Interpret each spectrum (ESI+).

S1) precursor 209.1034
Large, >25%: 209.1032 [precursor] 181.1082 [C8H13N4O+ (CO lost)] 136.0869 [C7H10N3+ (C2H3NO2 lost)] 110.0715 [C5H8N3+ (C4H5NO2 lost)]. Medium, 5-25%: 192.0766 [C9H10N3O2+ (NH3 lost)] 166.0610 [C7H8N3O2+ (C2H5N lost)] 164.0818 [C8H10N3O+ (CH3NO lost)] 82.0531. Small, <5%: 191.0931 148.0868 138.0661 [C6H8N3O+ (C3H5NO lost)] 95.0607 83.0609 81.0453.
ID: The ion is C9H13N4O2+. Class: Carboxylic acids and derivatives. (p = 1.00). CE 30.

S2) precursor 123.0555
Large, >25%: 123.0554 [precursor]. Medium, 5-25%: 106.0291 [C6H4NO+ (NH3 lost)] 96.0448 [C5H6NO+ (HCN lost)] 80.0501 [C5H6N+ (HNCO lost)] 78.0344 [C5H4N+ (CH3NO lost)].
ID: Ion C6H7N2O+, likely [M+H]+ of C6H6N2O; structure open. (p = 0.99). CE 30.
Structure candidates for C6H6N2O [M+H]+, most likely first: Nicotinamide, NC(=O)c1cccnc1, p=35%; not listed, p=65%

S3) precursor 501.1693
Large, >25%: 168.0689 [C11H8N2+•] 132.1020 [C6H14NO2+]. Medium, 5-25%: 479.1873 391.2843 309.1477 212.1063 206.0248 190.0508 [C10H8NO3+] 171.1491 [C9H19N2O+] 170.0963 [C12H12N+] 152.0567 [C4H10NO5+] 149.0233 [C8H5O3+] 146.0924 144.9822.
ID: The ion is C19H30N2NaO12+. Another ion of the same compound would help confirm this. (p = 0.98).

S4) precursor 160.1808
Large, >25%: 72.0814 [C4H10N+ (C4H12N2 lost)]. Medium, 5-25%: 160.1806 [precursor] 126.1278. Small, <5%: 143.1542 132.0888 89.1078 73.0483 72.0450.
ID: The ion is C8H22N3+. Class: Organonitrogen compounds. (p = 1.00). CE 30.

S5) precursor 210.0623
Large, >25%: 210.0620 [precursor] 164.0565 [C6H6N5O+ (CH2O2 lost)] 152.0567 [C5H6N5O+ (C2H2O2 lost)]. Medium, 5-25%: 192.0514 [C7H6N5O2+ (H2O lost)] 153.0406 [C5H5N4O2+ (C2H3NO lost)]. Small, <5%: 192.1019 175.0529 135.0302 88.0762 70.0243.
ID: Ion C7H8N5O3+, likely [M+H]+ of C7H7N5O3; structure open. (p = 0.93). CE 30.
Structure candidates for C7H7N5O3 [M+H]+, most likely first: O=C(O)CN=c1nc(O)c2nc[nH]c2[nH]1, p=18%; 6,7-dihydroxy-1,5,6,7-tetrahydroimidazo[1,2-a]purin-9-one, O=c1c2[nH]cnc2nc2n1C(O)C(O)N2, p=3%; O=C(CO)Nc1nc2nc[nH]c2c(=O)[nH]1 (in silico), p=3%; not listed, p=76%

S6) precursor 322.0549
Large, >25%: 322.0545 [precursor]. Medium, 5-25%: 190.0125 [C5H5KN5O+ (C5H8O4 lost)] 58.0658 [C3H8N+]. Small, <5%: 203.9821 184.0117 [C4H7KN3O3+ (C6H6N2O2 lost)] 84.0449 [C4H6NO+] 83.0861 [C6H11+] 79.0802 79.0159 [C3HN3+•] 69.0849 69.0704 [C5H9+] 61.0703 55.9591 52.9460.
ID: Ion C10H13KN5O5+, likely [M+K]+ of C10H13N5O5; structure open. Another ion of the same compound would help confirm this. (p = 0.90). CE 30.

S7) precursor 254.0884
Large, >25%: 254.0881 [precursor] 236.0775 [C9H10N5O3+ (H2O lost)] 206.0672 [C8H8N5O2+ (CH4O2 lost)] 190.0722 [C8H8N5O+ (CH2O2 + H2O lost)]. Medium, 5-25%: 218.0672 [C9H8N5O2+ (2 H2O lost)] 194.0671 [C7H8N5O2+ (C2H4O2 lost)] 193.0593 [C7H7N5O2+•] 192.0515 [C7H6N5O2+ (C2H6O2 lost)] 178.0722 [C7H8N5O+ (C2H4O3 lost)] 177.0642 163.0612 [C7H7N4O+ (C2H5NO3 lost)]. Small, <5%: 191.0562 [C8H7N4O2+ (CH5NO2 lost)] 165.0643 164.0566.
ID: The ion is C9H12N5O4+. Class: Pteridines and derivatives. (p = 1.00). CE 30.

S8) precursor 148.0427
Large, >25%: 148.0426 [precursor] 120.0115 [C3H6NO2S+ (C2H4 lost)] 102.0011 [C3H4NOS+ (C2H6O lost)] 74.0065 [C2H4NS+ (C3H6O2 lost)]. Small, <5%: 121.0285 88.0221.
ID: The ion is C5H10NO2S+. Class: Carboxylic acids and derivatives. (p = 0.99). CE 30.

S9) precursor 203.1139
Large, >25%: 203.1138 [precursor] 175.1187 [C6H15N4O2+ (CO lost)] 144.0655 [C6H10NO3+ (CH5N3 lost)]. Medium, 5-25%: 186.0870 [C7H12N3O3+ (NH3 lost)] 158.0923 [C6H12N3O2+ (CH3NO lost)] 116.0707 [C5H10NO2+ (C2H5N3O lost)] 115.0867 [C5H11N2O+ (C2H4N2O2 lost)] 112.0870 [C5H10N3+ (C2H5NO3 lost)] 98.0603 [C5H8NO+ (C2H7N3O2 lost)] 72.0810 [C4H10N+ (C3H5N3O3 lost)] 70.0657 [C4H8N+ (C3H7N3O3 lost)] 60.0562 55.9488. Small, <5%: 119.1461.
ID: The ion is C7H15N4O3+. Class: Carboxylic acids and derivatives. (p = 1.00). CE 30.

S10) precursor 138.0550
Large, >25%: 138.0549 [precursor]. Medium, 5-25%: 110.0603 [C6H8NO+ (CO lost)] 94.0656 [C6H8N+ (CO2 lost)]. Small, <5%: 96.0448 [C5H6NO+ (C2H2O lost)] 92.0499 [C6H6N+ (CH2O2 lost)].
ID: The ion is C7H8NO2+. Class: Pyridines and derivatives. (p = 1.00). CE 30.

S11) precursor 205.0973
Large, >25%: 188.0704 [C11H10NO2+ (NH3 lost)] 146.0599 [C9H8NO+ (C2H5NO lost)]. Medium, 5-25%: 170.0599 [C11H8NO+ (H2O + NH3 lost)] 159.0916 [C10H11N2+ (CH2O2 lost)] 144.0807 [C10H10N+ (CH3NO2 lost)] 132.0807 [C9H10N+ (C2H3NO2 lost)] 118.0653 [C8H8N+ (C3H5NO2 lost)].
ID: Neutral formula C11H12N2O2 ([M+H]+); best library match Tryptophan, SMILES NC(Cc1c[nH]c2ccccc12)C(=O)O. The isomer O=C(O)CNCc1c[nH]c2ccccc12 fits about as well. Compound class: Indoles and derivatives. CE 30.

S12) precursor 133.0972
Large, >25%: 98.0605 [C5H8NO+ (H2O + NH3 lost)] 86.0606 [C4H8NO+ (CH5NO lost)] 70.0658 [C4H8N+ (CH5NO2 lost)]. Medium, 5-25%: 116.0708 [C5H10NO2+ (NH3 lost)] 115.0868 [C5H11N2O+ (H2O lost)] 88.0762 [C4H10NO+ (CH3NO lost)] 88.0221. Small, <5%: 58.0658 [C3H8N+ (C2H5NO2 lost)].
ID: The ion is C5H13N2O2+. (p = 1.00). CE 30.

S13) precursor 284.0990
Large, >25%: 152.0567 [C5H6N5O+ (C5H8O4 lost)].
ID: The ion is C10H14N5O5+. (p = 1.00). CE 30.

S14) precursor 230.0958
Large, >25%: 186.1058 [C8H16N3S+ (CO2 lost)] 127.0325 [C5H7N2S+ (C4H9NO2 lost)] 60.0814 [C3H10N+ protonated trimethylamine]. Medium, 5-25%: 230.0957 [precursor]. Small, <5%: 171.0221 [C6H7N2O2S+ (C3H9N lost)] 100.0220 [C4H6NS+ (C5H10N2O2 lost)] 86.0064 [C3H4NS+ (C6H12N2O2 lost)] 69.0579.
ID: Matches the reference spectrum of Ergothioneine. Formula C9H15N3O2S, ion [M+H]+, structure C[N+](C)(C)C(Cc1c[nH]c(=S)[nH]1)C(=O)[O-]. Belongs to Organic acids and derivatives > Carboxylic acids and derivatives. CE 30.

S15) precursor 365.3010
Large, >25%: 365.3005 [precursor] 174.1487 [C9H20NO2+ (C9H21NO3 lost)]. Medium, 5-25%: 156.1382 [C9H18NO+] 116.1071 [C6H14NO+] 98.0968 [C6H12N+]. Small, <5%: 347.2882 343.6903 292.7437 277.8849 209.2077 114.0915 [C6H12NO+] 96.0811 76.0061 59.0498.
ID: Ion C18H41N2O5+, likely [M+H]+ of C18H40N2O5; structure open. (p = 0.94). CE 30.
Structure candidates for C18H40N2O5 [M+H]+, most likely first: CC(O)CN(CC(C)O)CC(C)OC(C)CN(CC(C)O)CC(C)O, p=42%; CC(O)CN(CC(C)O)C(C)COCC(C)N(CC(C)O)CC(C)O (in silico), p=8%; not listed, p=50%

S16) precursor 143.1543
Large, >25%: 126.1278 [C8H16N+ (NH3 lost)] 126.0914 72.0814 [C4H10N+ (C4H9N lost)]. Medium, 5-25%: 143.1542 [precursor] 100.0760 98.0968 [C6H12N+ (C2H7N lost)] 98.0604 97.0764 58.0658 [C3H8N+ (C5H11N lost)]. Small, <5%: 101.0713 100.1124 71.0498 70.0657 68.0501.
ID: The ion is C8H19N2+. (p = 1.00). CE 30.

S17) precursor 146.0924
Large, >25%: 146.0923 [precursor] 87.0446 [C4H7O2+ (CH5N3 lost)] 86.0605 [C4H8NO+ (CH4N2O lost)]. Medium, 5-25%: 128.0819 [C5H10N3O+ (H2O lost)] 111.0555 [C5H7N2O+ (H2O + NH3 lost)] 104.0709 [C4H10NO2+ (CH2N2 lost)] 60.0563. Small, <5%: 129.0659 [C5H9N2O2+ (NH3 lost)] 83.0609 [C4H7N2+ (CH5NO2 lost)] 72.0814 69.0341 [C4H5O+ (CH7N3O lost)].
ID: Putatively 4-guanidinobutanoic acid (C5H11N3O2, [M+H]+): C(=O)(O)CCCNC(=N)N Stereochemistry is not determined. (Organic acids and derivatives / Carboxylic acids and derivatives). CE 30.

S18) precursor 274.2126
Large, >25%: 274.2122 [precursor] 256.2017 [C13H26N3O2+ (H2O lost)] 227.1755 [C12H23N2O2+ (CH5NO lost)] 210.1487 [C12H20NO2+ (CH8N2O lost)] 170.1175 [C9H16NO2+ (C4H12N2O lost)] 70.0658 [C4H8N+]. Medium, 5-25%: 257.1862 [C13H25N2O3+ (NH3 lost)] 239.1757 [C13H23N2O2+ (H2O + NH3 lost)] 209.2039 178.8281 168.1429 128.1604 107.0857 [C8H11+ (C5H17N3O3 lost)] 88.0763 [C4H10NO+ (C9H18N2O2 lost)].
ID: The ion is C13H28N3O3+. (p = 0.92). CE 30.

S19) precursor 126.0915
Large, >25%: 126.0914 [precursor] 98.0968 [C6H12N+ (CO lost)] 84.0813 [C5H10N+ (C2H2O lost)] 71.0498 [C4H7O+ (C3H5N lost)]. Medium, 5-25%: 98.0604 [C5H8NO+ (C2H4 lost)] 97.0889 84.9602 70.0657 [C4H8N+ (C3H4O lost)] 56.0502 [C3H6N+ (C4H6O lost)]. Small, <5%: 123.0169 84.0449 [C4H6NO+ (C3H6 lost)] 82.0657 [C5H8N+ (C2H4O lost)] 67.9363 55.0548 [C4H7+ (C3H5NO lost)].
ID: The ion is C7H12NO+. (p = 0.96). CE 30.

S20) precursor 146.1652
Large, >25%: 72.0814 [C4H10N+ (C3H10N2 lost)]. Medium, 5-25%: 129.1387 [C7H17N2+ (NH3 lost)] 112.1123 84.0813 58.0658 [C3H8N+ (C4H12N2 lost)]. Small, <5%: 75.0923 [C3H11N2+ (C4H9N lost)].
ID: Level 2: spermidine | C7H19N3 | [M+H]+ | C(CCN)CNCCCN Isomers are not excluded. Belongs to Organic nitrogen compounds / Organonitrogen compounds. CE 30.

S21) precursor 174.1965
Large, >25%: 86.0969 [C5H12N+ (C4H12N2 lost)] 72.0814 [C4H10N+ (C5H14N2 lost)]. Medium, 5-25%: 174.1963 [precursor] 157.1698 [C9H21N2+ (NH3 lost)] 140.1433 132.0808 84.0813 [C5H10N+ (C4H14N2 lost)]. Small, <5%: 159.1041 145.0885 118.0652 103.1233 101.1076 86.0605.
ID: Ion C9H24N3+, likely [M+H]+ of C9H23N3; structure open. Class: Organonitrogen compounds. (p = 0.98). CE 30.
Structure candidates for C9H23N3 [M+H]+, most likely first: 1-N-(4-aminobutyl)pentane-1,4-diamine, CC(N)CCCNCCCCN, p=15%; N'-(4-aminobutyl)pentane-1,5-diamine, NCCCCCNCCCCN, p=15%; not listed, p=70%

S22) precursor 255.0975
Large, >25%: 123.0554 [C6H7N2O+ (C5H8O4 lost)]. Small, <5%: 133.0496 [C5H9O4+ (C6H6N2O lost)] 106.0291 [C6H4NO+ (C5H11NO4 lost)] 57.0342 [C3H5O+ (C8H10N2O4 lost)].
ID: Nicotinamide riboside, C11H15N2O5, [M]+, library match (level 2). SMILES NC(=O)c1ccc[n+](C2OC(CO)C(O)C2O)c1. Compound class: Organooxygen compounds. CE 30.

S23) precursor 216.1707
Large, >25%: 216.1705 [precursor] 100.0760 [C5H10NO+ (C5H12N2O lost)] 72.0814 [C4H10N+ (C6H12N2O2 lost)]. Medium, 5-25%: 199.1440 [C10H19N2O2+ (NH3 lost)] 188.1756 [C9H22N3O+ (CO lost)] 171.1490 [C9H19N2O+ (CH3NO lost)] 117.1023 [C5H13N2O+ (C5H9NO lost)] 84.0812 [C5H10N+ (C5H12N2O2 lost)]. Small, <5%: 198.1599 129.1022 [C6H13N2O+ (C4H9NO lost)] 126.1278 [C8H16N+ (C2H6N2O2 lost)] 114.0915 [C6H12NO+ (C4H10N2O lost)] 86.0605 [C4H8NO+ (C6H14N2O lost)] 58.0294 [C2H4NO+ (C8H18N2O lost)].
ID: The ion is C10H22N3O2+. Class: Carboxylic acids and derivatives. (p = 0.99). CE 30.

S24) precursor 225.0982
Large, >25%: 225.0981 [precursor] 195.0876 [C8H11N4O2+ (CH2O lost)]. Medium, 5-25%: 208.0716 [C9H10N3O3+ (NH3 lost)] 207.0876 [C9H11N4O2+ (H2O lost)] 197.1032 [C8H13N4O2+ (CO lost)] 179.0926 [C8H11N4O+ (CH2O2 lost)] 167.0926 [C7H11N4O+ (C2H2O2 lost)] 166.0610 [C7H8N3O2+ (C2H5NO lost)] 152.0818 [C7H10N3O+ (C2H3NO2 lost)] 150.0661 [C7H8N3O+ (C2H5NO2 lost)] 122.0714 [C6H8N3+ (C3H5NO3 lost)] 110.0715 [C5H8N3+ (C4H5NO3 lost)] 82.0530. Small, <5%: 168.0688.
ID: Ion C9H13N4O3+, likely [M+H]+ of C9H12N4O3; structure open. Class: Carboxylic acids and derivatives. (p = 0.96). CE 30.
Structure candidates for C9H12N4O3 [M+H]+, most likely first: O=C1NC(Cc2cnc[nH]2)C(=O)NC1CO (in silico), p=15%; not listed, p=85%

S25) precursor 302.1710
Large, >25%: 302.1707 [precursor] 143.1178 [C7H15N2O+ (C6H9NO4 lost)]. Medium, 5-25%: 243.0974 [C10H15N2O5+ (C3H9N lost)] 171.1127 [C8H15N2O2+ (C5H9NO3 lost)]. Small, <5%: 158.0811 144.0654 100.0760 [C5H10NO+].
ID: Ion C13H24N3O5+, likely [M+H]+ of C13H23N3O5; structure open. Class: Carboxylic acids and derivatives. (p = 0.94). CE 30.
Structure candidates for C13H23N3O5 [M+H]+, most likely first: CC(NC(=O)C(N)C(C)C)C(=O)N1CC(O)CC1C(=O)O (in silico), p=8%; CC(N)C(=O)NC(C(=O)N1CC(O)CC1C(=O)O)C(C)C (in silico), p=6%; not listed, p=86%

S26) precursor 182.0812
Large, >25%: 165.0546 [C9H9O3+ (NH3 lost)] 136.0756 [C8H10NO+ (CH2O2 lost)] 123.0441 [C7H7O2+ (C2H5NO lost)] 119.0493 [C8H7O+ (CH5NO2 lost)]. Medium, 5-25%: 182.0807 [precursor] 147.0439 [C9H7O2+ (H2O + NH3 lost)] 91.0546 [C7H7+ (C2H5NO3 lost)]. Small, <5%: 176.1626 171.1730 166.9854 140.9672 95.0496 [C6H7O+ (C3H5NO2 lost)] 57.0673 56.0802.
ID: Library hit: Tyrosine; C9H11NO3; [M+H]+; NC(Cc1ccc(O)cc1)C(=O)O. Class: Carboxylic acids and derivatives. CE 30.

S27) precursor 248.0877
Large, >25%: 248.0875 [precursor] 230.0768 [C8H12N3O5+ (H2O lost)] 134.0811 [C5H12NO3+ (C3H2N2O3 lost)] 117.0547 [C5H9O3+ (C3H5N3O3 lost)] 114.0299 [C3H4N3O2+ (C5H10O4 lost)] 99.0444 [C5H7O2+ (C3H7N3O4 lost)] 98.0604 [C5H8NO+ (C3H6N2O5 lost)] 81.0340 [C5H5O+ (C3H9N3O5 lost)] 69.0341 [C4H5O+ (C4H9N3O5 lost)]. Medium, 5-25%: 126.0298 [C4H4N3O2+ (C4H10O4 lost)] 73.0289 [C3H5O2+ (C5H9N3O4 lost)] 71.0497 [C4H7O+ (C4H7N3O5 lost)] 70.0657 [C4H8N+ (C4H6N2O6 lost)] 57.0342 [C3H5O+ (C5H9N3O5 lost)].
ID: Ion C8H14N3O6+, likely [M+H]+ of C8H13N3O6; structure open. (p = 0.94). CE 30.

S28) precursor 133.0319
Large, >25%: 133.0318 [precursor] 87.0268 [C4H7S+ (CH2O2 lost)] 61.0113 [C2H5S+ (C3H4O2 lost)]. Medium, 5-25%: 105.0008 [C3H5O2S+ (C2H4 lost)] 88.0221 85.0290 [C4H5O2+ (CH4S lost)] 85.0112 [C4H5S+ (CH4O2 lost)] 58.9957 [C2H3S+ (C3H6O2 lost)]. Small, <5%: 105.0372 [C4H9OS+ (CO lost)] 77.0061 75.0269 [C3H7S+ (C2H2O2 lost)] 74.9905 57.0342 53.0393 [C4H5+ (CH4O2S lost)].
ID: Ion C5H9O2S+, likely [M+H]+ of C5H8O2S; structure open. Class: Lactones. (p = 0.93). CE 30.
Structure candidates for C5H8O2S [M+H]+, most likely first: 3-methylsulfanyloxolan-2-one, CSC1CCOC1=O, p=42%; not listed, p=58%

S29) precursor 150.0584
Large, >25%: 133.0318 [C5H9O2S+ (NH3 lost)] 104.0532 [C4H10NS+ (CH2O2 lost)] 102.0553 [C4H8NO2+ (CH4S lost)] 61.0113 [C2H5S+ (C3H7NO2 lost)] 56.0502 [C3H6N+ (C2H6O2S lost)]. Medium, 5-25%: 150.0583 [precursor] 132.1019 87.0268 [C4H7S+ (CH5NO2 lost)] 74.0606 [C3H8NO+ (C2H4OS lost)] 74.0243 [C2H4NO2+ (C3H8S lost)]. Small, <5%: 105.0372 [C4H9OS+ (CH3NO lost)] 88.0762 85.0289 [C4H5O2+ (CH7NS lost)] 84.0449 [C4H6NO+ (CH6OS lost)].
ID: Methionine, C5H11NO2S, [M+H]+, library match (level 2). SMILES CSCCC(N)C(=O)O. (Organic acids and derivatives > Carboxylic acids and derivatives). CE 30.

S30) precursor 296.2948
Large, >25%: 296.2947 [precursor] 58.0659 [C3H8N+]. Medium, 5-25%: 71.0862 [C5H11+] 57.0706 [C4H9+]. Small, <5%: 95.0860 [C7H11+] 85.1017 [C6H13+] 81.0705 74.0726 67.0549.
ID: The ion is C19H38NO+. (p = 1.00). CE 30.
